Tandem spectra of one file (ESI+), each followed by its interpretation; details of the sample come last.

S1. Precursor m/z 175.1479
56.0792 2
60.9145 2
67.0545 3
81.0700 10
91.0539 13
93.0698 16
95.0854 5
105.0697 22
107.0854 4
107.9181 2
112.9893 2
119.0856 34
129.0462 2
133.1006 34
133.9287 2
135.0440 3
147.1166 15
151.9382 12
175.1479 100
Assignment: The ion is C13H19+. Estimated probability 1.00. RT 6.4 min.
Peaks: 67.0545 C5H7+; 81.0700 C6H9+ (C7H10 lost); 91.0539 C7H7+ (C6H12 lost); 93.0698 C7H9+ (C6H10 lost); 95.0854 C7H11+ (C6H8 lost); 105.0697 C8H9+ (C5H10 lost); 107.0854 C8H11+ (C5H8 lost); 119.0856 C9H11+ (C4H8 lost); 133.1006 C10H13+ (C3H6 lost); 147.1166 C11H15+ (C2H4 lost); 175.1479 precursor

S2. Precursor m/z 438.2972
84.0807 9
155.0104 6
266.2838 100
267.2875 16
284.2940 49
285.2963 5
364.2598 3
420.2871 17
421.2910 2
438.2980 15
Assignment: [M+H]+ of LPE O-16:1, C21H44NO6P; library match, given at the level the spectrum supports. Class: ether lysophosphatidylethanolamine. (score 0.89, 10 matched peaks). RT 6.4 min.
Peaks: 84.0807 C5H10N+; 155.0104 C3H8O5P+; 266.2838 C18H36N+; 284.2940 C18H38NO+; 364.2598 C18H39NO4P+ (C3H6O2 lost); 420.2871 C21H43NO5P+ (H2O lost); 438.2980 precursor

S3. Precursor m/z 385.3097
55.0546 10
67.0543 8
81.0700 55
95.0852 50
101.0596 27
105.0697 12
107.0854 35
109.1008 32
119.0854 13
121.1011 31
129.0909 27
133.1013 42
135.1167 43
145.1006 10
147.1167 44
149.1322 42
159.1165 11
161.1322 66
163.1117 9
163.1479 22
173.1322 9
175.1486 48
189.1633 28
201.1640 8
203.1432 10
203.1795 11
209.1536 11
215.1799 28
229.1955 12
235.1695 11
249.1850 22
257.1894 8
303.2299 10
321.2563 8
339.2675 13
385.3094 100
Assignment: The ion is C26H41O2+. Likely class: Steroids and steroid derivatives. Estimated probability 1.00. RT 6.4 min.
Peaks: 55.0546 C4H7+; 67.0543 C5H7+; 81.0700 C6H9+; 95.0852 C7H11+; 101.0596 C5H9O2+; 105.0697 C8H9+; 107.0854 C8H11+; 109.1008 C8H13+; 119.0854 C9H11+; 121.1011 C9H13+; 129.0909 C7H13O2+; 133.1013 C10H13+; 135.1167 C10H15+; 145.1006 C11H13+; 147.1167 C11H15+; 149.1322 C11H17+; 159.1165 C12H15+; 161.1322 C12H17+; 163.1117 C11H15O+; 163.1479 C12H19+; 173.1322 C13H17+; 175.1486 C13H19+; 189.1633 C14H21+; 201.1640 C15H21+; 203.1432 C14H19O+; 203.1795 C15H23+; 209.1536 C13H21O2+; 215.1799 C16H23+; 229.1955 C17H25+; 235.1695 C15H23O2+; 249.1850 C16H25O2+; 257.1894 C18H25O+; 321.2563 C24H33+ (C2H8O2 lost); 339.2675 C24H35O+ (C2H6O lost); 385.3094 precursor

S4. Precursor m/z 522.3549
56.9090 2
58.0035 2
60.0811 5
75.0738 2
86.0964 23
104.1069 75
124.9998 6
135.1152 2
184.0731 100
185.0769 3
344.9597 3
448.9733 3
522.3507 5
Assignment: [M+H]+ of LPC 18:1, C26H52NO7P (rule-based lipid annotation). RT 6.4 min.
Peaks: 60.0811 C3H10N+; 86.0964 C5H12N+; 104.1069 C5H14NO+; 124.9998 C2H6O4P+; 184.0731 C5H15NO4P+; 522.3507 precursor

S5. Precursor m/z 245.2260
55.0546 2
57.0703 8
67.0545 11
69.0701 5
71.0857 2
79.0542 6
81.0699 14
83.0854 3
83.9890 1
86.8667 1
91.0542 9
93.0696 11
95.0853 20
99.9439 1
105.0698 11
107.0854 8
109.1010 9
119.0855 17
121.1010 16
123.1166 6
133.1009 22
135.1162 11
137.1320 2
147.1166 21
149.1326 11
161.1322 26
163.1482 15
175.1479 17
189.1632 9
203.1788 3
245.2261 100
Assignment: The ion is C18H29+. Estimated probability 1.00. RT 6.5 min.
Peaks: 55.0546 C4H7+; 57.0703 C4H9+; 67.0545 C5H7+; 69.0701 C5H9+; 71.0857 C5H11+; 79.0542 C6H7+; 81.0699 C6H9+; 83.0854 C6H11+; 91.0542 C7H7+; 93.0696 C7H9+; 95.0853 C7H11+; 105.0698 C8H9+; 107.0854 C8H11+; 109.1010 C8H13+; 119.0855 C9H11+; 121.1010 C9H13+; 123.1166 C9H15+; 133.1009 C10H13+; 135.1162 C10H15+; 137.1320 C10H17+; 147.1166 C11H15+ (C7H14 lost); 149.1326 C11H17+ (C7H12 lost); 161.1322 C12H17+ (C6H12 lost); 163.1482 C12H19+ (C6H10 lost); 175.1479 C13H19+ (C5H10 lost); 189.1632 C14H21+ (C4H8 lost); 203.1788 C15H23+ (C3H6 lost); 245.2261 precursor

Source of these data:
Source: Rattus
MS platform: Q Exactive
Preparation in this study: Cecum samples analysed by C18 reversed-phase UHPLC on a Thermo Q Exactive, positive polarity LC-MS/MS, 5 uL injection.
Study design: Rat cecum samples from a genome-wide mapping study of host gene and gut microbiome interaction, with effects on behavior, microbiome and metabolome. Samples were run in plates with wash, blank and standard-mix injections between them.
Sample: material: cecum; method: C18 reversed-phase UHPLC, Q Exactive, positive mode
Study: SEED - Rat Cecum
Accession: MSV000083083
